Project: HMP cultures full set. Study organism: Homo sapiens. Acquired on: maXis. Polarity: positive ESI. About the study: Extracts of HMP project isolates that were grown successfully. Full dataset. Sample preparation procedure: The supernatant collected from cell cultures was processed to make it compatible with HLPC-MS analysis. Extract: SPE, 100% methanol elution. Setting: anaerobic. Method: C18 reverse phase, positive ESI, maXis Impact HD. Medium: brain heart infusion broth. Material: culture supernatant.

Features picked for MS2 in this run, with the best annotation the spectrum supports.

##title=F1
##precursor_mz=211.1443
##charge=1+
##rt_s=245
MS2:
"211.1437","100" "C11H19N2O2+ precursor"
"86.0959","22" "C5H12N+"
"97.0658","6" "C6H9O+"
"183.1499","5" "C10H19N2O+"
"140.1409","5"
"149.9547","5"
"138.1276","5" "C9H16N+"
"98.0604","5" "C5H8NO+"
"154.0788","5"
"155.1575","5"
//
The ion is C11H19N2O2+.
Candidates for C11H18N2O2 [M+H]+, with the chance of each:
- Cyclo(proline-leucine), CC(C)CC1NC(=O)C2CCCN2C1=O: 0.09
- CCCCC1NC(=O)C2CCCN2C1=O: 0.07
- other: 0.84

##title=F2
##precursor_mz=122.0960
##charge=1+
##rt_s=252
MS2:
"105.0690","100" "C8H9+"
"122.0934","19"
"99.9452","8"
"105.0355","7"
"106.0709","5"
"103.0554","4"
//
The ion is C8H12N+.

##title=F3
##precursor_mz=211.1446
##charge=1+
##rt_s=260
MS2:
"211.1423","100" "C11H19N2O2+ precursor"
"86.0962","16" "C5H12N+"
"183.1490","15" "C10H19N2O+"
"165.0883","9"
"125.0985","7"
"110.0604","6" "C6H8NO+"
"114.0872","5"
"201.0084","5"
"82.0639","4" "C5H8N+"
"153.0645","4" "C7H9N2O2+"
//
C11H19N2O2+; most likely C11H18N2O2 as [M+H]+. No structure assigned. Likely class: Carboxylic acids and derivatives.
Candidates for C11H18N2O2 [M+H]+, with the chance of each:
- Cyclo(proline-leucine), CC(C)CC1NC(=O)C2CCCN2C1=O: 0.35
- other: 0.65

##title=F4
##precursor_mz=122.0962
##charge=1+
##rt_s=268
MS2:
"105.0697","100" "C8H9+"
"122.0954","38" "C8H12N+ precursor"
"79.0180","10"
"106.0705","8"
"115.9435","6"
"112.9672","5"
//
The ion is C8H12N+.

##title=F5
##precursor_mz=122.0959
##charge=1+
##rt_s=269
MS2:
"105.0698","100" "C8H9+"
"122.0966","22" "C8H12N+ precursor"
"79.0505","6"
"97.9221","5"
"90.9434","4"
//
The ion is C8H12N+. Likely class: Benzene and substituted derivatives.

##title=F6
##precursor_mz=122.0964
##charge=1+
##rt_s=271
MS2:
"105.0693","100" "C8H9+"
"122.0953","29" "C8H12N+ precursor"
"107.0760","7"
"99.9428","5"
"110.9767","5"
//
The ion is C8H12N+.

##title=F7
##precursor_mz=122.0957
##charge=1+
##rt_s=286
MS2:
"105.0693","100" "C8H9+"
"122.0955","26" "C8H12N+ precursor"
"105.0530","16"
"92.0010","10"
"109.9415","8"
"79.0531","7" "C6H7+"
"105.0374","5"
//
The ion is C8H12N+.

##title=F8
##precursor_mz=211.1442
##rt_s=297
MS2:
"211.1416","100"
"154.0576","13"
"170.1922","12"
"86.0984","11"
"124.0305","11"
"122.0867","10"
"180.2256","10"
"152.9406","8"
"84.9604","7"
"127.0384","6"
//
Unknown.
